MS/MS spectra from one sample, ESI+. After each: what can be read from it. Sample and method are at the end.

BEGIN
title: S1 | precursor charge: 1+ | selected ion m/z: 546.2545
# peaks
81.0700|10 (C6H9+)
91.0543|13 (C7H7+)
93.0700|55 (C7H9+)
95.0856|8 (C7H11+)
109.0648|16 (C7H9O+)
111.0805|26 (C7H11O+)
119.0491|11 (C8H7O+)
121.0648|10 (C8H9O+)
137.0598|35 (C8H9O2+)
139.0754|24 (C8H11O2+)
184.0733|8
211.0965|38 (C11H15O4+)
213.1122|100 (C11H17O4+)
349.1648|60 (C19H25O6+)
END
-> Likely formula C25H36O12 ([M+NH4]+, ion C25H40NO12+). It comes off at 352 s.

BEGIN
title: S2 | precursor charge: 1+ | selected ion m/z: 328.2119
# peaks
107.0857|22 (C8H11+)
125.0963|40 (C8H13O+)
155.1068|100 (C9H15O2+)
205.1225|27
223.1333|57 (C13H19O3+)
233.1171|26 (C14H17O3+ (loss of C3H13NO2))
247.1328|42 (C15H19O3+ (loss of C2H11NO2))
251.1279|30 (C14H19O4+ (loss of C3H11NO))
265.1440|40 (C15H21O4+ (loss of C2H9NO))
275.1280|27
279.1226|26
293.1385|70
293.1749|32 (C17H25O4+ (loss of H2O + NH3))
311.1492|51
END
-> Likely formula C17H26O5 ([M+NH4]+, ion C17H30NO5+). It comes off at 391 s.

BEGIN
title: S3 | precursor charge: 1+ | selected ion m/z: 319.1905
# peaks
109.1011|18 (C8H13+)
119.0855|16 (C9H11+)
139.0754|100 (C8H11O2+)
161.0964|21 (C11H13O+)
175.1119|16 (C12H15O+)
203.1067|38 (C13H15O2+)
227.1429|17 (C16H19O+ (loss of C3H8O3))
231.1016|38 (C14H15O3+ (loss of C5H12O))
241.1586|16 (C17H21O+ (loss of C2H6O3))
273.1485|15 (C17H21O3+ (loss of C2H6O))
287.1644|46 (C18H23O3+ (loss of CH4O))
301.1434|25
301.1799|25 (C19H25O3+ (loss of H2O))
319.1907|72 (precursor)
END
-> Ion formula C19H27O4+; adduct and structure open. It comes off at 430 s.

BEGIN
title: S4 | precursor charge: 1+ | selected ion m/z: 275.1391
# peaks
138.0551|51 (C7H8NO2+)
138.0914|26 (C8H12NO+)
159.0806|5 (C11H11O+)
164.0707|6 (C9H10NO2+)
190.0866|3
202.0863|10 (C12H12NO2+ (loss of C3H7NO))
202.1227|6 (C13H16NO+ (loss of C2H3NO2))
215.1432|31
229.1344|31 (C14H17N2O+ (loss of CH2O2))
230.1182|21 (C14H16NO2+ (loss of CH3NO))
247.1807|14
257.1275|5
258.1127|100 (C15H16NO3+ (loss of NH3))
275.1397|33 (precursor)
END
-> Likely formula C15H18N2O3 ([M+H]+, ion C15H19N2O3+). It comes off at 429 s.

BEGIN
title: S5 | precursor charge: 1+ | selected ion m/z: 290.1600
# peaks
93.0700|7 (C7H9+)
107.0856|5 (C8H11+)
109.0649|28 (C7H9O+)
111.0806|11 (C7H11O+)
125.0962|6 (C8H13O+)
127.0755|11 (C7H11O2+)
135.0805|6 (C9H11O+)
139.0755|2
153.0912|14 (C9H13O2+)
155.0704|100 (C8H11O3+)
163.0755|17 (C10H11O2+)
171.1017|9 (C9H15O3+)
195.1017|10 (C11H15O3+ (loss of C2H9NO3))
213.1122|18 (C11H17O4+ (loss of C2H7NO2))
END
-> Ion formula C13H24NO6+; adduct and structure open. It comes off at 423 s.

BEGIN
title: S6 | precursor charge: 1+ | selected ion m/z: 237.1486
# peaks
109.0648|4 (C7H9O+)
119.0856|4 (C9H11+)
131.0854|5 (C10H11+)
135.0805|6 (C9H11O+)
137.0598|5 (C8H9O2+)
159.1170|16 (C12H15+ (loss of C2H6O3))
161.0962|6 (C11H13O+ (loss of C3H8O2))
163.0755|9 (C10H11O2+ (loss of C4H10O))
177.0914|5 (C11H13O2+ (loss of C3H8O))
177.1273|9 (C12H17O+ (loss of C2H4O2))
181.0862|8 (C10H13O3+ (loss of C4H8))
201.1275|4 (C14H17O+ (loss of 2 H2O))
219.1382|20 (C14H19O2+ (loss of H2O))
237.1487|100 (precursor)
END
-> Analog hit: Zerumbone epoxide | CC1=CCCC2(C)OC2CC(C)(C)C=CC1=O | [M+H]+ | delta +1.9793 | +O -CH2. So [M+H]+ of C14H20O3. The formula is firmer than the structure. It comes off at 371 s.

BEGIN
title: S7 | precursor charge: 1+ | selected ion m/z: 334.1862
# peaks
81.0702|3
95.0858|2
121.1012|65 (C9H13+)
123.1168|11 (C9H15+)
139.1118|13 (C9H15O+)
149.0962|15 (C10H13O+)
167.1068|100 (C10H15O2+)
227.1273|5 (C12H19O4+)
316.1570|3
317.1382|3
END
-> Likely formula C15H24O7 ([M+NH4]+, ion C15H28NO7+). It comes off at 364 s.

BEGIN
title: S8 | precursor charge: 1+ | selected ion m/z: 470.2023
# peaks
325.1438|28 (C20H21O4+)
329.1386|27 (C19H21O5+)
343.1539|31 (C20H23O5+)
357.1323|27
371.1486|47 (C21H23O6+ (loss of CH9NO4))
375.1441|25 (C20H23O7+ (loss of C2H9NO3))
389.1604|72 (C21H25O7+ (loss of CH7NO3))
399.1372|33
399.1907|24
407.1754|29
417.1521|65
435.1649|100 (C22H27O9+ (loss of H2O + NH3))
453.1816|38
470.1988|21 (precursor)
END
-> Likely formula C22H28O10 ([M+NH4]+, ion C22H32NO10+). It comes off at 302 s.

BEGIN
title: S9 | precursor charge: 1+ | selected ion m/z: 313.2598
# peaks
140.1433|3 (C9H18N+)
152.1435|14 (C10H18N+)
153.1276|3 (C10H17O+)
170.1540|12 (C10H20NO+)
195.1498|4 (C11H19N2O+)
198.1599|3 (C10H20N3O+)
212.1759|34 (C11H22N3O+)
236.2011|6 (C15H26NO+ (loss of CH7N3O))
253.2276|9 (C15H29N2O+ (loss of CH4N2O))
254.2115|14 (C15H28NO2+ (loss of CH5N3))
278.2225|3 (C16H28N3O+ (loss of H2O + NH3))
279.2073|3
296.2333|12 (C16H30N3O2+ (loss of NH3))
313.2600|100 (precursor)
END
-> Likely formula C16H32N4O2 ([M+H]+, ion C16H33N4O2+). It comes off at 352 s.

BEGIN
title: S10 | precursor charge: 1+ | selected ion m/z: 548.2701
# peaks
81.0701|16 (C6H9+)
91.0543|10 (C7H7+)
93.0700|43 (C7H9+)
95.0856|16 (C7H11+)
111.0805|15 (C7H11O+)
121.0649|64 (C8H9O+)
137.0598|11 (C8H9O2+)
139.0755|15 (C8H11O2+)
184.0735|11 (C9H12O4+•)
195.1017|16 (C11H15O3+)
197.1173|39 (C11H17O3+)
211.0967|31 (C11H15O4+)
213.1122|100 (C11H17O4+)
333.1701|39
END
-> Likely formula C25H38O12 ([M+NH4]+, ion C25H42NO12+). It comes off at 335 s.

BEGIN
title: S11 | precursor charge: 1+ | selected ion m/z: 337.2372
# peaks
97.0285|33 (C5H5O2+)
129.0546|5 (C6H9O3+)
151.0755|32 (C9H11O2+)
175.1118|5 (C12H15O+)
179.0703|3
189.1274|10 (C13H17O+)
191.1431|5 (C13H19O+)
207.1381|16 (C13H19O2+)
217.1225|4
235.1330|100 (C14H19O3+)
305.1748|9
319.1907|3
319.2274|4 (C20H31O3+ (loss of H2O))
337.2380|14 (precursor)
END
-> Ion formula C20H33O4+; adduct and structure open. It comes off at 420 s.

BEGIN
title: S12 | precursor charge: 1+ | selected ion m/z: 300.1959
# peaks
84.0809|12 (C5H10N+)
93.0700|15 (C7H9+)
108.0809|12 (C7H10N+)
121.0649|20 (C8H9O+)
122.0965|16 (C8H12N+)
124.1122|38 (C8H14N+)
133.1013|11 (C10H13+)
134.0965|96 (C9H12N+)
136.1122|100 (C9H14N+)
137.1199|17
148.1120|11 (C10H14N+)
161.0962|36 (C11H13O+)
244.1698|87 (C16H22NO+ (loss of C3H4O))
300.1960|89 (precursor)
END
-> Ion formula C19H26NO2+; adduct and structure open. It comes off at 407 s.

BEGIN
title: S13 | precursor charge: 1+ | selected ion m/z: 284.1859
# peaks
107.0856|18 (C8H11+)
109.1013|23 (C8H13+)
111.0441|44 (C6H7O2+)
125.0962|35 (C8H13O+)
126.0995|38
173.0963|24 (C12H13O+)
181.1224|26 (C11H17O2+)
183.1018|31 (C10H15O3+)
191.1066|32 (C12H15O2+ (loss of C3H11NO2))
207.1382|26 (C13H19O2+ (loss of C2H7NO2))
209.1174|100 (C12H17O3+ (loss of C3H9NO))
224.1365|30
249.1487|37 (C15H21O3+ (loss of H2O + NH3))
267.1593|60 (C15H23O4+ (loss of NH3))
END
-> Likely formula C15H22O4 ([M+NH4]+, ion C15H26NO4+). It comes off at 396 s.

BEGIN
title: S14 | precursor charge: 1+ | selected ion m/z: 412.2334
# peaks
101.0599|100 (C5H9O2+)
313.1805|27 (C20H25O3+ (loss of CH9NO4))
317.1375|32
331.1536|37 (C19H23O5+ (loss of C2H11NO2))
331.1911|33 (C20H27O4+ (loss of CH7NO3))
335.1486|41 (C18H23O6+ (loss of C3H11NO))
341.1756|28 (C21H25O4+ (loss of H9NO3))
349.1653|44 (C19H25O6+ (loss of C2H9NO))
349.2018|30 (C20H29O5+ (loss of CH5NO2))
359.1867|50
363.1441|33
377.1565|66
377.2013|68
395.1679|65
END
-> Likely formula C21H30O7 ([M+NH4]+, ion C21H34NO7+). It comes off at 432 s.

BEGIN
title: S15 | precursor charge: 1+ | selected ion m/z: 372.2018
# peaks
245.1173|33 (C15H17O3+)
273.1483|41 (C17H21O3+ (loss of CH9NO4))
277.1435|36 (C16H21O4+ (loss of C2H9NO3))
291.1227|45 (C16H19O5+ (loss of C2H11NO2))
291.1592|61 (C17H23O4+ (loss of CH7NO3))
295.1539|41 (C16H23O5+ (loss of C2H7NO2))
309.1330|48 (C16H21O6+ (loss of C2H9NO))
309.1697|43 (C17H25O5+ (loss of CH5NO2))
319.1176|32
319.1542|72 (C18H23O5+ (loss of 2 H2O + NH3))
337.1277|83
337.1650|100 (C18H25O6+ (loss of H2O + NH3))
355.1373|41
355.1755|43 (C18H27O7+ (loss of NH3))
END
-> Likely formula C18H26O7 ([M+NH4]+, ion C18H30NO7+). It comes off at 351 s.

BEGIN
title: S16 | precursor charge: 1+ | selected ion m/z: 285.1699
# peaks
89.0599|33 (C4H9O2+)
91.0543|6 (C7H7+)
105.0700|5 (C8H9+)
107.0856|20 (C8H11+)
109.0648|7 (C7H9O+)
117.0701|4
133.0648|4
133.0860|11 (C6H13O3+)
133.1011|4
135.0805|100 (C9H11O+)
161.0961|8
179.1069|24 (C11H15O2+)
249.1486|3
285.1714|3 (precursor)
END
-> Likely formula C15H24O5 ([M+H]+, ion C15H25O5+). It comes off at 417 s.
Structure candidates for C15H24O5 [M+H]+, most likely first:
2-[2-[2-[2-(4-methylphenoxy)ethoxy]ethoxy]ethoxy]ethanol, Cc1ccc(OCCOCCOCCOCCO)cc1, p=7%
2-[2-[2-[2-(3-methylphenoxy)ethoxy]ethoxy]ethoxy]ethanol, Cc1cccc(OCCOCCOCCOCCO)c1, p=3%
none of these, p=90%

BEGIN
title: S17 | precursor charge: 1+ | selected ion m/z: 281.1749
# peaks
109.1013|32 (C8H13+)
121.1013|29 (C9H13+)
123.0806|35 (C8H11O+)
151.0756|100 (C9H11O2+)
175.0756|37
189.1275|46 (C13H17O+ (loss of C3H8O3))
193.0863|62 (C11H13O3+ (loss of C5H12O))
207.1019|35 (C12H15O3+ (loss of C4H10O))
213.1276|48 (C15H17O+ (loss of CH8O3))
231.1387|45 (C15H19O2+ (loss of CH6O2))
236.1646|30
249.1488|67 (C15H21O3+ (loss of CH4O))
263.1645|53 (C16H23O3+ (loss of H2O))
281.1750|56 (precursor)
END
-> Ion formula C16H25O4+; adduct and structure open. It comes off at 418 s.

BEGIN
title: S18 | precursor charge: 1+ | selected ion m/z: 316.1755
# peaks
85.0285|27 (C4H5O2+)
95.0856|17 (C7H11+)
97.0649|19 (C6H9O+)
107.0856|15 (C8H11+)
125.0962|32 (C8H13O+)
137.0961|37 (C9H13O+)
139.0754|13 (C8H11O2+)
155.1067|14 (C9H15O2+)
161.0962|15 (C11H13O+)
163.0754|14 (C10H11O2+)
179.1067|33 (C11H15O2+)
197.1173|30 (C11H17O3+)
221.1174|40 (C13H17O3+ (loss of C2H9NO3))
239.1279|100 (C13H19O4+ (loss of C2H7NO2))
END
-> Ion formula C15H26NO6+; adduct and structure open. It comes off at 355 s.

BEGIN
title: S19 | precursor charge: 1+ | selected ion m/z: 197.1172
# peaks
83.0857|6 (C6H11+)
85.1013|7 (C6H13+)
93.0700|4
97.0649|3
107.0856|17 (C8H11+ (loss of C3H6O3))
109.1013|28 (C8H13+ (loss of C3H4O3))
111.0805|5 (C7H11O+ (loss of C4H6O2))
125.0962|16 (C8H13O+ (loss of C3H4O2))
135.1168|3
137.0962|3
139.0754|6 (C8H11O2+ (loss of C3H6O))
155.1068|100 (C9H15O2+ (loss of C2H2O))
179.1068|8 (C11H15O2+ (loss of H2O))
197.1173|44 (precursor)
END
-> Ion formula C11H17O3+; adduct and structure open. It comes off at 316 s.

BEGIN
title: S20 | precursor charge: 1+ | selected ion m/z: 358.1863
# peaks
107.0856|95 (C8H11+)
125.0962|100 (C8H13O+)
143.0340|41 (C6H7O4+)
157.0496|24 (C7H9O4+)
161.0962|14 (C11H13O+)
165.0912|14 (C10H13O2+)
179.1067|22 (C11H15O2+)
189.0914|20 (C12H13O2+)
207.1017|32 (C12H15O3+)
221.1175|27 (C13H17O3+)
231.1018|32 (C14H15O3+)
239.1278|52 (C13H19O4+)
249.1119|13 (C14H17O4+)
281.1386|89 (C15H21O5+ (loss of C2H7NO2))
END
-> Likely formula C17H24O7 ([M+NH4]+, ion C17H28NO7+). It comes off at 432 s.

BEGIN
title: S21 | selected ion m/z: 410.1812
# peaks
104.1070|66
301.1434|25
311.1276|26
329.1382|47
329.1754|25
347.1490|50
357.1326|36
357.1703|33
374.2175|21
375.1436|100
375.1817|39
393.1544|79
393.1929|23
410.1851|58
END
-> Unknown. It comes off at 329 s.

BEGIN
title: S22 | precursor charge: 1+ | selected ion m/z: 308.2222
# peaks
81.0701|4 (C6H9+)
91.0543|4 (C7H7+)
93.0700|4 (C7H9+)
95.0858|4 (C7H11+)
131.0857|5 (C10H11+)
138.0915|9 (C8H12NO+)
150.0914|5 (C9H12NO+)
245.1306|6
261.1852|7 (C17H25O2+ (loss of CH5NO))
262.2169|24 (C17H28NO+ (loss of CH2O2))
272.2011|20 (C18H26NO+ (loss of 2 H2O))
290.2115|41 (C18H28NO2+ (loss of H2O))
291.1310|7
308.2224|100 (precursor)
END
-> Ion formula C18H30NO3+; adduct and structure open. It comes off at 307 s.

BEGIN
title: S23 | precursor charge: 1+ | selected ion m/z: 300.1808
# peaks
93.0700|5 (C7H9+)
95.0856|8 (C7H11+)
97.0649|12 (C6H9O+)
107.0856|6 (C8H11+)
113.0962|23 (C7H13O+)
155.1068|100 (C9H15O2+)
181.0861|11 (C10H13O3+)
205.1225|5 (C13H17O2+ (loss of C2H9NO3))
207.1017|5 (C12H15O3+ (loss of C3H11NO2))
223.1331|18 (C13H19O3+ (loss of C2H7NO2))
225.1125|12 (C12H17O4+ (loss of C3H9NO))
247.1332|6 (C15H19O3+ (loss of 2 H2O + NH3))
265.1437|22 (C15H21O4+ (loss of H2O + NH3))
283.1541|47 (C15H23O5+ (loss of NH3))
END
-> Likely formula C15H22O5 ([M+NH4]+, ion C15H26NO5+). It comes off at 387 s.

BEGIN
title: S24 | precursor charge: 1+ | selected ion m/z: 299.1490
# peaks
85.0285|93 (C4H5O2+)
95.0855|49 (C7H11+)
97.0648|44 (C6H9O+)
107.0855|45 (C8H11+)
125.0961|81 (C8H13O+)
137.0961|88 (C9H13O+)
139.0753|38 (C8H11O2+)
161.0961|38 (C11H13O+)
163.0754|42 (C10H11O2+)
179.1066|85 (C11H15O2+)
197.1171|62 (C11H17O3+)
203.1065|31 (C13H15O2+ (loss of C2H8O4))
221.1173|64 (C13H17O3+ (loss of C2H6O3))
239.1278|100 (C13H19O4+ (loss of C2H4O2))
END
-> Likely formula C15H22O6 ([M+H]+, ion C15H23O6+). It comes off at 354 s.

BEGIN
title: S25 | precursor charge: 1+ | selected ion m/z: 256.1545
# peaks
83.0494|5 (C5H7O+)
91.0543|9 (C7H7+)
93.0700|3
95.0856|5 (C7H11+)
105.0701|4 (C8H9+)
107.0856|4 (C8H11+)
109.1013|6 (C8H13+)
119.0856|10 (C9H11+)
121.0649|31 (C8H9O+)
133.1013|8 (C10H13+)
137.0962|24 (C9H13O+)
161.0963|7 (C11H13O+ (loss of C2H9NO3))
179.1068|100 (C11H15O2+ (loss of C2H7NO2))
221.1173|2
END
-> Ion formula C13H22NO4+; adduct and structure open. It comes off at 418 s.

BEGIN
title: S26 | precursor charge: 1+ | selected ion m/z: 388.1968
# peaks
83.0857|21 (C6H11+)
95.0492|100 (C6H7O+)
107.0855|8 (C8H11+)
111.0442|8 (C6H7O2+)
113.0597|18 (C6H9O2+)
125.0962|10 (C8H13O+)
153.0911|17 (C9H13O2+)
171.1019|16 (C9H15O3+)
247.1330|8 (C15H19O3+)
275.1280|8 (C16H19O4+)
293.1382|12 (C16H21O5+ (loss of C2H9NO3))
307.1538|15 (C17H23O5+ (loss of CH7NO3))
335.1482|11
353.1592|17 (C18H25O7+ (loss of H2O + NH3))
END
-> Likely formula C18H26O8 ([M+NH4]+, ion C18H30NO8+). It comes off at 342 s.

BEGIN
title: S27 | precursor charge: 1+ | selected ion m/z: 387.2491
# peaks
100.1122|19 (C6H14N+)
111.0441|11 (C6H7O2+)
128.0707|12 (C6H10NO2+)
182.1542|25 (C11H20NO+)
210.1490|100 (C12H20NO2+)
227.1754|8 (C12H23N2O2+)
228.1599|17 (C12H22NO3+)
242.1753|14 (C13H24NO3+)
334.1367|5
337.2123|27 (C18H29N2O4+ (loss of CH6O2))
352.1469|8
355.2228|8 (C18H31N2O5+ (loss of CH4O))
369.2389|20 (C19H33N2O5+ (loss of H2O))
387.2435|12
END
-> Likely formula C19H34N2O6 ([M+H]+, ion C19H35N2O6+). It comes off at 312 s.

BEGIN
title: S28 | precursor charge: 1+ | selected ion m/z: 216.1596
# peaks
85.0650|5 (C5H9O+)
88.1122|12 (C5H14N+)
152.1435|3
170.1540|100 (C10H20NO+ (loss of CH2O2))
180.1386|2
181.1227|2
198.1490|99 (C11H20NO2+ (loss of H2O))
216.1590|2 (precursor)
END
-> Likely formula C11H21NO3 ([M+H]+, ion C11H22NO3+). Likely class: Fatty Acyls. It comes off at 336 s.
Structure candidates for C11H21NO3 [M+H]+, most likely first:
6-oxo-6-(pentylamino)hexanoic acid, CCCCCNC(=O)CCCCC(=O)O, p=39%
6-(3-methylbutylamino)-6-oxohexanoic acid, CC(C)CCNC(=O)CCCCC(=O)O, p=19%
6-(2-methylbutylamino)-6-oxohexanoic acid, CCC(C)CNC(=O)CCCCC(=O)O, p=9%
none of these, p=33%

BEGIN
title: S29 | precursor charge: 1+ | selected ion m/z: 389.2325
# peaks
105.0699|15 (C8H9+)
123.0805|9 (C8H11O+)
125.0599|25 (C7H9O2+)
133.0650|28 (C9H9O+)
147.0805|26 (C10H11O+)
151.0755|19 (C9H11O2+)
163.1120|69 (C11H15O+)
165.0912|100 (C10H13O2+)
167.0702|8 (C9H11O3+)
181.1225|43 (C11H17O2+)
189.1275|9 (C13H17O+)
207.1379|12 (C13H19O2+)
223.1328|8 (C13H19O3+)
225.1485|39 (C13H21O3+)
END
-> Ion formula probably C23H33O5+. It comes off at 401 s.

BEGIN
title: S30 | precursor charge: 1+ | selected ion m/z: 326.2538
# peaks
99.0805|4 (C6H11O+)
115.0754|19 (C6H11O2+)
117.0911|100 (C6H13O2+)
175.1330|33 (C9H19O3+)
193.1436|7 (C9H21O4+)
233.1746|6 (C12H25O4+ (loss of C3H11NO2))
245.1174|7
251.1851|4
263.1281|9
273.1123|4
291.1227|15
291.1587|5
309.1338|26
309.2273|51 (C15H33O6+ (loss of NH3))
END
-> Likely formula C15H32O6 ([M+NH4]+, ion C15H36NO6+). Likely class: Organooxygen compounds. It comes off at 320 s.

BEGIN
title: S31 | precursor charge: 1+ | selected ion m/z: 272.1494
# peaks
93.0699|4
107.0856|17 (C8H11+)
121.1012|8 (C9H13+)
131.0857|6 (C10H11+)
135.0804|12 (C9H11O+)
149.0963|47 (C10H13O+)
153.0912|9 (C9H13O2+)
177.0912|16 (C11H13O2+ (loss of C2H9NO3))
195.1017|100 (C11H15O3+ (loss of C2H7NO2))
209.1171|5 (C12H17O3+ (loss of CH5NO2))
219.1382|4
237.1127|8 (C13H17O4+ (loss of H2O + NH3))
237.1490|4
255.1230|10 (C13H19O5+ (loss of NH3))
END
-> Ion formula C13H22NO5+; adduct and structure open. It comes off at 350 s.

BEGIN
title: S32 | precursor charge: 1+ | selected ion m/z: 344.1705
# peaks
107.0856|6 (C8H11+)
125.0962|11 (C8H13O+)
129.0182|14 (C5H5O4+)
165.0911|20 (C10H13O2+)
189.0912|11 (C12H13O2+)
207.1017|58 (C12H15O3+)
225.1123|100 (C12H17O4+)
231.1016|10 (C14H15O3+)
249.1124|12 (C14H17O4+ (loss of C2H9NO3))
263.1281|6 (C15H19O4+ (loss of CH7NO3))
267.1228|13 (C14H19O5+ (loss of C2H7NO2))
281.1385|7 (C15H21O5+ (loss of CH5NO2))
309.1335|9 (C16H21O6+ (loss of H2O + NH3))
327.1433|8 (C16H23O7+ (loss of NH3))
END
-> Likely formula C16H22O7 ([M+NH4]+, ion C16H26NO7+). It comes off at 344 s.

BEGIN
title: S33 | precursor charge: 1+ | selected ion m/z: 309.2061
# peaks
93.0700|12 (C7H9+)
95.0856|24 (C7H11+)
97.0649|24 (C6H9O+)
111.0805|100 (C7H11O+)
113.0961|30 (C7H13O+)
119.0857|11 (C9H11+)
135.1169|12 (C10H15+)
137.0962|35 (C9H13O+)
139.0754|13 (C8H11O2+)
155.1068|91 (C9H15O2+)
215.1435|17 (C15H19O+ (loss of C3H10O3))
273.1853|14 (C18H25O2+ (loss of 2 H2O))
291.1953|51 (C18H27O3+ (loss of H2O))
309.2065|62 (precursor)
END
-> Ion formula C18H29O4+; adduct and structure open. It comes off at 387 s.

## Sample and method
Source given for the study: Ocean Environmental Samples
Mass spectrometer: Q Exactive
Method: Q Exactive
Study: 220420 EcoHABMBARI0421 EnvMetabOrbi
Repository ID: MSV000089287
